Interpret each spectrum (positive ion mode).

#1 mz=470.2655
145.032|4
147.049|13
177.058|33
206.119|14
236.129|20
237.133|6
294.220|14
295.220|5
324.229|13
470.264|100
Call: Ion C26H36N3O5+, likely [M+H]+ of C26H35N3O5; structure open. RT = 2.7 min.
Annotated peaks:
- 206.119 C12H16NO2+
- 236.129 C13H18NO3+
- 324.229 C17H30N3O3+ (loss of C9H6O2)
- 470.264 C26H36N3O5+ precursor

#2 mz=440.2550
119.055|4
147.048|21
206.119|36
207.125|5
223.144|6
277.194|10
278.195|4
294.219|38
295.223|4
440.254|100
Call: Ion C25H34N3O4+, likely [M+H]+ of C25H33N3O4; structure open. RT = 2.5 min.
Annotated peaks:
- 206.119 C12H16NO2+
- 223.144 C12H19N2O2+
- 277.194 C21H25+ (loss of C4H9N3O4)
- 440.254 C25H34N3O4+ precursor
Chance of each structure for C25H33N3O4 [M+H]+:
- O=C(C=Cc1ccc(O)cc1)NCCCCNCCCNC(=O)CCc1ccc(O)cc1 (in silico) 8%
- NCCCCN(CCCNC(=O)CCc1ccc(O)cc1)C(=O)C=Cc1ccc(O)cc1 (in silico) 6%
- none of these 86%

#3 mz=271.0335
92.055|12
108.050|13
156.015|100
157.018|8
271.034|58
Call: sulfamethizole, C9H10N4O2S2, [M+H]+, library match (level 2). SMILES Cc1nnc(NS(=O)(=O)c2ccc(N)cc2)s1. RT = 2.2 min

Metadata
Organism: Homo sapiens
Instrument: impact
Clinical group: healthy
Time: day 18
Extract: ethanol-water (9:1)
Method: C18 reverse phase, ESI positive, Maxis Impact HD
Material: feces
Data set: Malawi Legume Study
MassIVE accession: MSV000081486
